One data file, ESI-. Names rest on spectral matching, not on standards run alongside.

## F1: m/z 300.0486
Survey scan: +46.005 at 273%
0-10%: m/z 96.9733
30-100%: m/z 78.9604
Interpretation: Ion C8H15NO9P-, likely [M-H]- of C8H16NO9P; structure open. Likely class: Organooxygen compounds. Elutes at 451 s.
Chance of each structure for C8H16NO9P [M-H]-: N-Acetyl-glucosamine 1-phosphate, CC(=O)NC1C(OP(=O)(O)O)OC(CO)C(O)C1O (28%); N-Acetyl-D-Glucosamine 6-Phosphate, CC(=O)NC1C(O)OC(COP(=O)(O)O)C(O)C1O (5%); none of these (67%)
Peaks: m/z 78.9604 O3P-

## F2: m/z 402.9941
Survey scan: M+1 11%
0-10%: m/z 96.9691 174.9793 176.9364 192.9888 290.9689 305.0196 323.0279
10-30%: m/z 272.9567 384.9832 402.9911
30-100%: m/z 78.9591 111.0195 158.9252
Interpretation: C9H14N2O12P2, seen as [M-H]-. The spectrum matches Uridine 5'-diphosphate, O=c1ccn(C2OC(COP(=O)(O)OP(=O)(O)O)C(O)C2O)c(=O)[nH]1 (MSI level 2). Compound class: Pyrimidine nucleotides. Elutes at 453 s.
Peaks: m/z 402.9911 C9H13N2O12P2- precursor; m/z 384.9832 C9H11N2O11P2- (H2O lost); m/z 323.0279 C9H12N2O9P- (piece *OP(=O)(O)OCC1OC(n2ccc(=O)[nH]c2=O)C(O)C1O); m/z 305.0196 C9H10N2O8P- (piece *P(=O)(O)OCC1OC(n2ccc(=O)[nH]c2=O)C(O)C1O); m/z 290.9689 C5H9O10P2- (piece *C1OC(COP(=O)(O)OP(=O)(O)O)C(O)C1O); m/z 174.9793 C5H4O5P-; m/z 111.0195 C4H3N2O2- (piece *n1ccc(=O)[nH]c1=O); m/z 96.9691 H2O4P- dihydrogen phosphate; m/z 78.9591 O3P- metaphosphate

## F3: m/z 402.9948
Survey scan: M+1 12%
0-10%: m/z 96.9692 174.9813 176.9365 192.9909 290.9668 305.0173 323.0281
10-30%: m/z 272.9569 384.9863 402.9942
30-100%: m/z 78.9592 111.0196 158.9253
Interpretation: C9H14N2O12P2, seen as [M-H]-. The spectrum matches Uridine 5'-diphosphate, O=c1ccn(C2OC(COP(=O)(O)OP(=O)(O)O)C(O)C2O)c(=O)[nH]1 (MSI level 2). A positional isomer or stereoisomer could give the same spectrum. Compound class: Pyrimidine nucleotides. Elutes at 455 s.
Peaks: m/z 402.9942 C9H13N2O12P2- precursor; m/z 384.9863 C9H11N2O11P2- (H2O lost); m/z 323.0281 C9H12N2O9P- (piece *OP(=O)(O)OCC1OC(n2ccc(=O)[nH]c2=O)C(O)C1O); m/z 305.0173 C9H10N2O8P- (piece *P(=O)(O)OCC1OC(n2ccc(=O)[nH]c2=O)C(O)C1O); m/z 192.9909 C5H6O6P-; m/z 174.9813 C5H4O5P-; m/z 111.0196 C4H3N2O2- (piece *n1ccc(=O)[nH]c1=O); m/z 96.9692 H2O4P- dihydrogen phosphate; m/z 78.9592 O3P- metaphosphate

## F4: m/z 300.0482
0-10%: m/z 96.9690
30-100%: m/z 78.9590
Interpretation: Composition C8H15NO9P-; not identified further. Likely class: Organooxygen compounds. Possibly formed in the source. Elutes at 456 s.
Peaks: m/z 96.9690 H2O4P-; m/z 78.9590 O3P-

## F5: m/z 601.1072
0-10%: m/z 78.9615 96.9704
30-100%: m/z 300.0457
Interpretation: Composition C16H31N2O18P2-; not identified further. Likely class: Organooxygen compounds. Elutes at 457 s.
Chance of each structure for C8H16NO9P [2M-H]-: N-Acetyl-D-Glucosamine 6-Phosphate, CC(=O)NC1C(O)OC(COP(=O)(O)O)C(O)C1O (30%); CC(=O)NC(C=O)C(O)C(OP(=O)(O)O)C(O)CO (5%); CC(=O)NC(C=O)C(O)C(O)C(O)COP(=O)(O)O (3%); none of these (62%)

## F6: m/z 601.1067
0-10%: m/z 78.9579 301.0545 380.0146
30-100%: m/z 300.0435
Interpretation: Composition C16H31N2O18P2-; not identified further. Likely class: Organooxygen compounds. Elutes at 458 s.
Chance of each structure for C8H16NO9P [2M-H]-: N-Acetyl-D-Glucosamine 6-Phosphate, CC(=O)NC1C(O)OC(COP(=O)(O)O)C(O)C1O (30%); CC(=O)NC(C=O)C(O)C(OP(=O)(O)O)C(O)CO (5%); CC(=O)NC(C=O)C(O)C(O)C(O)COP(=O)(O)O (3%); none of these (62%)
Peaks: m/z 300.0435 C15H11NO4P-; m/z 78.9579 O3P-

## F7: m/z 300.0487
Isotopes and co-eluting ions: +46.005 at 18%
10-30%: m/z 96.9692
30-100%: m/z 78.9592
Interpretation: Composition C8H15NO9P-; not identified further. Likely class: Organooxygen compounds. Possibly formed in the source. Elutes at 459 s.
Peaks: m/z 96.9692 H2O4P-; m/z 78.9592 O3P-

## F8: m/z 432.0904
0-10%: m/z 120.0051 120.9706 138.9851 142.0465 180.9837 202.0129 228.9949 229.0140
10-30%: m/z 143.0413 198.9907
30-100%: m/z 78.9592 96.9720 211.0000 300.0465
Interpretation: Ion C13H23NO13P-, likely [M-H]- of C13H24NO13P; structure open. Likely class: Organooxygen compounds. Elutes at 460 s.
Peaks: m/z 300.0465 C8H15NO9P-; m/z 211.0000 C5H8O7P-; m/z 120.9706 C2H2O4P-; m/z 78.9592 O3P-

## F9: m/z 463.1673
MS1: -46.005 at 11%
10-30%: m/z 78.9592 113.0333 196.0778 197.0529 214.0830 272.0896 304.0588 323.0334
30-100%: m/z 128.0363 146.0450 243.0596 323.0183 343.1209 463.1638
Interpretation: Composition C17H27N4O11-; not identified further. Elutes at 460 s.
Peaks: m/z 463.1638 C17H27N4O11- precursor; m/z 272.0896 C10H14N3O6-; m/z 214.0830 C8H12N3O4-; m/z 196.0778 C13H10NO-; m/z 146.0450 C5H8NO4-; m/z 128.0363 C5H6NO3-

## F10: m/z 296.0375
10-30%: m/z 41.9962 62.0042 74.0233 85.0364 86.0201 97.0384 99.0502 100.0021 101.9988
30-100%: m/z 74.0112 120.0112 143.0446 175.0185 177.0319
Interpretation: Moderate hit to Cystinylglycine, NC(CSSCC(N)C(=O)NCC(=O)O)C(=O)O; C8H15N3O5S2 as [M-H]-. The formula is firmer than the structure. (Organic acids and derivatives / Carboxylic acids and derivatives). Elutes at 461 s.
Peaks: m/z 177.0319 C8H5N2O3-; m/z 175.0185 C5H7N2O3S-; m/z 120.0112 C3H6NO2S-

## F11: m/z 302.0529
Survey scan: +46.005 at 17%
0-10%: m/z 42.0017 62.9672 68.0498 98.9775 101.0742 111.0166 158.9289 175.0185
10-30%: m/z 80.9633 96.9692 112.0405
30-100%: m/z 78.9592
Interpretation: No confident match or formula. Elutes at 461 s.

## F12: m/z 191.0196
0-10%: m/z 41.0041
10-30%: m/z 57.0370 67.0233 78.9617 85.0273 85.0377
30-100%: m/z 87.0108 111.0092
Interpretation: C6H8O7, seen as [M-H]-. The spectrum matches Citric acid, O=C(O)CC(O)(CC(=O)O)C(=O)O (MSI level 2). Stereochemistry is not determined. Belongs to Organic acids and derivatives > Carboxylic acids and derivatives. Elutes at 462 s.
Peaks: m/z 111.0092 C5H3O3- (CH4O4 lost); m/z 41.0041 C2HO-

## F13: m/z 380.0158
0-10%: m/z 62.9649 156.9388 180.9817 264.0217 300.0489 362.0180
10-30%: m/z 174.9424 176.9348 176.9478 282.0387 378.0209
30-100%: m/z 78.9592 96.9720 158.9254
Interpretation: Composition C8H16NO12P2-; not identified further. Likely class: Organooxygen compounds. Elutes at 462 s.
Peaks: m/z 300.0489 C8H15NO9P- (HPO3 lost); m/z 282.0387 C8H13NO8P- (H3PO4 lost); m/z 180.9817 C4H7O4P2-; m/z 174.9424 C4O6P-; m/z 78.9592 O3P-

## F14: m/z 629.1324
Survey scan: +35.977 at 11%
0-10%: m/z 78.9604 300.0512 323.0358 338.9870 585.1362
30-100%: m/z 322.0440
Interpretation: Ion C20H30N4O17P-, likely [M-H]- of C20H31N4O17P; structure open. Elutes at 463 s.
Chance of each structure for C20H31N4O17P [M-H]-: CMP-N-glycoloyl-beta-neuraminic acid, Nc1ccn(C2OC(COP(=O)(O)OC3(C(=O)O)CC(O)C(NC(=O)CO)C(C(O)C(O)CO)O3)C(O)C2O)c(=O)n1 (49%); Nc1ccn(C2OC(COP(=O)(O)OCC(O)C(O)C3OC(O)(C(=O)O)CC(O)C3NC(=O)CO)C(O)C2O)c(=O)n1 (4%); CC(=O)NC1C(O)CC(OOP(=O)(O)OCC2OC(n3ccc(N)nc3=O)C(O)C2O)(C(=O)O)OC1C(O)C(O)CO (3%); none of these (44%)

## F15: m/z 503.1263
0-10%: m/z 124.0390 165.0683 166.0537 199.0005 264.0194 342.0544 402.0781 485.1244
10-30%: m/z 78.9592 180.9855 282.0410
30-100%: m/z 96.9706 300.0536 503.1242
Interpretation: Ion C16H28N2O14P-, likely [M-H]- of C16H29N2O14P; structure open. Likely class: Organooxygen compounds. Elutes at 464 s.
Chance of each structure for C16H29N2O14P [M-H]-: diacetylchitobiose-6'-phosphate, CC(=O)NC1C(O)OC(CO)C(OC2OC(COP(=O)(O)O)C(O)C(O)C2NC(C)=O)C1O (8%); alpha-ManpAc-(1-P-6)-ManpAc, CC(=O)NC1C(O)OC(COP(=O)(O)OC2OC(CO)C(O)C(O)C2NC(C)=O)C(O)C1O (5%); none of these (87%)
Peaks: m/z 503.1242 C16H28N2O14P- precursor; m/z 402.0781 C12H21NO12P-; m/z 96.9706 H2O4P-; m/z 78.9592 O3P-

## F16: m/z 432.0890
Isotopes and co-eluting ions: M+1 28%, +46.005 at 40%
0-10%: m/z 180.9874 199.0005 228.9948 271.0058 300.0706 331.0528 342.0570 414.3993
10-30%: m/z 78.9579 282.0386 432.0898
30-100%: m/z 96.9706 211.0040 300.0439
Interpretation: Ion C13H23NO13P-, likely [M-H]- of C13H24NO13P; structure open. Likely class: Organooxygen compounds. Elutes at 464 s.
Peaks: m/z 432.0898 C13H23NO13P- precursor; m/z 300.0706 C12H14NO8-; m/z 282.0386 C8H13NO8P-; m/z 271.0058 C3H12O12P-; m/z 199.0005 C4H8O7P-; m/z 96.9706 H2O4P-; m/z 78.9579 O3P-

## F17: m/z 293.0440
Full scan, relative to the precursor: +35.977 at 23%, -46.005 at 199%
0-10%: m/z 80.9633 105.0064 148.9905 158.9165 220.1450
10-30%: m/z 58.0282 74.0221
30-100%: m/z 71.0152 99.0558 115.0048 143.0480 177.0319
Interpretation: Composition C9H13N2O7S-; not identified further. Likely class: Carboxylic acids and derivatives. Elutes at 465 s.
Peaks: m/z 177.0319 C8H5N2O3-; m/z 148.9905 C4H5O4S-; m/z 115.0048 C4H3O4-; m/z 99.0558 C4H7N2O-; m/z 71.0152 C3H3O2-

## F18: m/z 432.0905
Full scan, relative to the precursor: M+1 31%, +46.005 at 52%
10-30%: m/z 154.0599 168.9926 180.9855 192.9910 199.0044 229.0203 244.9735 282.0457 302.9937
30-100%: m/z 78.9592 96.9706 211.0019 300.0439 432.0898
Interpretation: Ion C13H23NO13P-, likely [M-H]- of C13H24NO13P; structure open. Likely class: Organooxygen compounds. Elutes at 465 s.
Peaks: m/z 432.0898 C13H23NO13P- precursor; m/z 302.9937 C10H8O9P-; m/z 282.0457 C8H12NO10-; m/z 229.0203 C5H9O10-; m/z 192.9910 C5H6O6P-; m/z 96.9706 H2O4P-; m/z 78.9592 O3P-

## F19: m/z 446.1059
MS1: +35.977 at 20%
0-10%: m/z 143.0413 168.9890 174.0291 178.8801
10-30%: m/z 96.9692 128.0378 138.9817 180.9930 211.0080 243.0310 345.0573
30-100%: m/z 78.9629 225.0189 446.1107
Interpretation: Ion C14H25NO13P-, likely [M-H]- of C14H26NO13P; structure open. Likely class: Organooxygen compounds. Elutes at 465 s.
Peaks: m/z 446.1107 C14H25NO13P- precursor; m/z 345.0573 C10H18O11P-; m/z 243.0310 C13H7O5-; m/z 211.0080 C5H7O9-; m/z 96.9692 H2O4P-

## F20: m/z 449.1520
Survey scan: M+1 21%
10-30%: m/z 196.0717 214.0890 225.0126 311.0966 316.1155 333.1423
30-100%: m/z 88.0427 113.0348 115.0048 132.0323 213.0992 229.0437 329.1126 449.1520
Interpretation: Ion C16H25N4O11-, likely [M-H]- of C16H26N4O11; structure open. Elutes at 465 s.
Chance of each structure for C16H26N4O11 [M-H]-: CC(=O)NC1C(NC(=O)CC(N)C(=O)NC(CC(=O)O)C(=O)O)OC(CO)C(O)C1O (in silico) (12%); none of these (88%)
Peaks: m/z 449.1520 C16H25N4O11- precursor; m/z 329.1126 C12H17N4O7-; m/z 316.1155 C12H18N3O7-; m/z 214.0890 C13H12NO2-; m/z 196.0717 C8H10N3O3-; m/z 115.0048 C4H3O4-; m/z 113.0348 C4H5N2O2-

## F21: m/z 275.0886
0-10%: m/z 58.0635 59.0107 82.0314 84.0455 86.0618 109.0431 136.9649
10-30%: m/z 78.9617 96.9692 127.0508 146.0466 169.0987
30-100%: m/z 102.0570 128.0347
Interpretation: Composition C10H15N2O7-; not identified further. Likely class: Carboxylic acids and derivatives. Elutes at 467 s.
Peaks: m/z 169.0987 C8H13N2O2-; m/z 146.0466 C5H8NO4-; m/z 128.0347 C5H6NO3-; m/z 127.0508 C5H7N2O2-; m/z 102.0570 C4H8NO2-; m/z 86.0618 C4H8NO-; m/z 84.0455 C4H6NO-

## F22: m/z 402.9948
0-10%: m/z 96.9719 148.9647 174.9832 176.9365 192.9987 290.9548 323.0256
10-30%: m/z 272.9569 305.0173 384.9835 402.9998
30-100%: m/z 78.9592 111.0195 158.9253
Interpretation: C9H14N2O12P2, seen as [M-H]-. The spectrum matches Uridine 5'-diphosphate, O=c1ccn(C2OC(COP(=O)(O)OP(=O)(O)O)C(O)C2O)c(=O)[nH]1 (MSI level 2). Belongs to Pyrimidine nucleotides. Elutes at 469 s.
Peaks: m/z 384.9835 C9H11N2O11P2- (H2O lost); m/z 305.0173 C9H10N2O8P- (piece *P(=O)(O)OCC1OC(n2ccc(=O)[nH]c2=O)C(O)C1O); m/z 111.0195 C4H3N2O2- (piece *n1ccc(=O)[nH]c1=O); m/z 78.9592 O3P- metaphosphate

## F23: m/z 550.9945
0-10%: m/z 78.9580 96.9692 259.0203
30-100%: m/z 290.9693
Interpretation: Ion C11H22O19P3-, likely [M-H]- of C11H23O19P3; structure open. Likely class: Organooxygen compounds. Elutes at 471 s.
Chance of each structure for C11H23O19P3 [M-H]-: O=P(O)(O)OC1OC(COP(=O)(O)OP(=O)(O)OC2OC(CO)C(O)C(O)C2O)C(O)C1O (in silico) (4%); O=P(O)(O)OC1C(O)C(O)C(O)C(O)C1OP(=O)(O)OC1C(O)C(O)C(O)C1OP(=O)(O)O (in silico) (3%); O=P(O)(O)OC1C(O)C(O)C(O)C(OP(=O)(O)OC2C(O)C(O)C(O)C2OP(=O)(O)O)C1O (in silico) (3%); none of these (90%)
Peaks: m/z 290.9693 C5H9O10P2-; m/z 259.0203 C6H12O9P-; m/z 96.9692 H2O4P-

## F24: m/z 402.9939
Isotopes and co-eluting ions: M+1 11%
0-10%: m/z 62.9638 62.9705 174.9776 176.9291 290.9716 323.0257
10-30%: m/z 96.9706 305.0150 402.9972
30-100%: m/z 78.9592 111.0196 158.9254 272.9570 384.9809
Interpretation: C9H14N2O12P2, seen as [M-H]-. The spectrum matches Uridine 5'-diphosphate, O=c1ccn(C2OC(COP(=O)(O)OP(=O)(O)O)C(O)C2O)c(=O)[nH]1 (MSI level 2). Belongs to Pyrimidine nucleotides. Elutes at 472 s.
Peaks: m/z 402.9972 C9H13N2O12P2- precursor; m/z 111.0196 C4H3N2O2- (piece *n1ccc(=O)[nH]c1=O); m/z 96.9706 H2O4P- dihydrogen phosphate; m/z 78.9592 O3P- metaphosphate

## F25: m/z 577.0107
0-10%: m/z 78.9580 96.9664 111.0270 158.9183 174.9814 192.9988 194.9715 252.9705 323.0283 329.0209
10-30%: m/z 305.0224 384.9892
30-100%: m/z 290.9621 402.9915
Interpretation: Ion C15H19N2O18P2-, likely [M-H]- of C15H20N2O18P2; structure open. Likely class: Pyrimidine nucleotides. Elutes at 472 s.
Chance of each structure for C15H20N2O18P2 [M-H]-: O=C(O)C1OC(OP(=O)(O)OP(=O)(O)OCC2OC(n3ccc(=O)[nH]c3=O)C(O)C2O)C(O)C(O)C1=O (in silico) (15%); none of these (85%)
Peaks: m/z 305.0224 C14H10O6P-; m/z 78.9580 O3P-

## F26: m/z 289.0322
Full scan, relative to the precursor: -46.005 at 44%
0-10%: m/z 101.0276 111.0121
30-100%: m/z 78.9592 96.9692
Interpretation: Composition C7H14O10P-; not identified further. Elutes at 474 s.
Peaks: m/z 96.9692 H2O4P-; m/z 78.9592 O3P-

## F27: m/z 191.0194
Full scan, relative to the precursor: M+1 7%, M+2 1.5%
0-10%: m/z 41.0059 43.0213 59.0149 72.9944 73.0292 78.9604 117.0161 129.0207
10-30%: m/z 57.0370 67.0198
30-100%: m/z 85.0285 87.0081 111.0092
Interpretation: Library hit: Citric acid; C6H8O7; [M-H]-; C(O)(CC(=O)O)(CC(=O)O)C(=O)O. No standard was run, so an isomer is possible. Belongs to Organic acids and derivatives > Carboxylic acids and derivatives. Elutes at 475 s.
Peaks: m/z 111.0092 C5H3O3- (CH4O4 lost); m/z 87.0081 C3H3O3-; m/z 85.0285 C4H5O2-; m/z 67.0198 C4H3O-

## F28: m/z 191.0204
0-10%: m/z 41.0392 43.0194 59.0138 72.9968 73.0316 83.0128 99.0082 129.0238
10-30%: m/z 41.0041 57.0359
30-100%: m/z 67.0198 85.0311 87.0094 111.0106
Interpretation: Neutral formula C6H8O7 ([M-H]-); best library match Citric acid, SMILES O=C(O)CC(O)(CC(=O)O)C(=O)O. Class: Organic acids and derivatives / Carboxylic acids and derivatives. Elutes at 477 s.
Peaks: m/z 87.0094 C3H3O3-; m/z 67.0198 C4H3O-; m/z 57.0359 C3H5O-; m/z 41.0041 C2HO-

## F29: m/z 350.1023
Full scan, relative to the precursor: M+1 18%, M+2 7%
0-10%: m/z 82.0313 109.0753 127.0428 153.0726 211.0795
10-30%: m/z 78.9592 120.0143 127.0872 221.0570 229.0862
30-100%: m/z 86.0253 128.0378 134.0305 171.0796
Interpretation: Composition C12H20N3O7S-; not identified further. Likely class: Carboxylic acids and derivatives. Elutes at 480 s.
Peaks: m/z 229.0862 C6H17N2O5S-; m/z 221.0570 C10H9N2O4-; m/z 211.0795 C11H15O2S-; m/z 127.0872 C6H11N2O-; m/z 86.0253 C3H4NO2-

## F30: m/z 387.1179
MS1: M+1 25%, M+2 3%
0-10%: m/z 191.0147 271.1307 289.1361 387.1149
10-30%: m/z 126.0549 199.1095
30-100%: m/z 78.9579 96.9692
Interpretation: Ion C12H24N2O10P-, likely [M-H]- of C12H25N2O10P; structure open. Elutes at 481 s.
Peaks: m/z 387.1149 C12H24N2O10P- precursor; m/z 126.0549 C6H8NO2-; m/z 96.9692 H2O4P-; m/z 78.9579 O3P-

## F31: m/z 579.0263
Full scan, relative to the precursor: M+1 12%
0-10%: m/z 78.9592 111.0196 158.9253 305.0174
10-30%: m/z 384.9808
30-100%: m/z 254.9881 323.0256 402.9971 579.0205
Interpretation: Putatively Uridine 5'-diphosphoglucuronic acid (C15H22N2O18P2, [M-H]-): C(=O)(O)C1OC(OP(=O)(O)OP(=O)(O)OCC2OC(n3ccc(=O)[nH]c3=O)C(O)C2O)C(O)C(O)C1O A positional isomer or stereoisomer could give the same spectrum. Belongs to Nucleosides, nucleotides, and analogues / Pyrimidine nucleotides. Elutes at 481 s.
Peaks: m/z 579.0205 C15H21N2O18P2- precursor; m/z 111.0196 C4H3N2O2-; m/z 78.9592 O3P-

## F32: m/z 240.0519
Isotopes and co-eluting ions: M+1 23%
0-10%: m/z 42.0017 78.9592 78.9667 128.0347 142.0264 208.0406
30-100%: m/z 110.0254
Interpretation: Composition C10H10NO6-; not identified further. Elutes at 482 s.
Peaks: m/z 110.0254 C5H4NO2-

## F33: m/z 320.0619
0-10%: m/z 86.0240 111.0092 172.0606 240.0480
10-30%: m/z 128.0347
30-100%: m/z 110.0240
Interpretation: Ion C11H14NO10-, likely [M-H]- of C11H15NO10; structure open. Likely class: Carboxylic acids and derivatives. Elutes at 483 s.
Chance of each structure for C11H15NO10 [M-H]-: O=C(O)CCC(NC(=O)CC(O)(CC(=O)O)C(=O)O)C(=O)O (47%); O=C(O)CCC(NC(=O)C(O)(CC(=O)O)CC(=O)O)C(=O)O (30%); none of these (23%)
Peaks: m/z 172.0606 C7H10NO4-; m/z 128.0347 C5H6NO3-; m/z 111.0092 C5H3O3-; m/z 110.0240 C5H4NO2-; m/z 86.0240 C3H4NO2-

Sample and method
Sample origin: Homo sapiens
MS platform: ABI Sciex 6600 TripleTOF
Study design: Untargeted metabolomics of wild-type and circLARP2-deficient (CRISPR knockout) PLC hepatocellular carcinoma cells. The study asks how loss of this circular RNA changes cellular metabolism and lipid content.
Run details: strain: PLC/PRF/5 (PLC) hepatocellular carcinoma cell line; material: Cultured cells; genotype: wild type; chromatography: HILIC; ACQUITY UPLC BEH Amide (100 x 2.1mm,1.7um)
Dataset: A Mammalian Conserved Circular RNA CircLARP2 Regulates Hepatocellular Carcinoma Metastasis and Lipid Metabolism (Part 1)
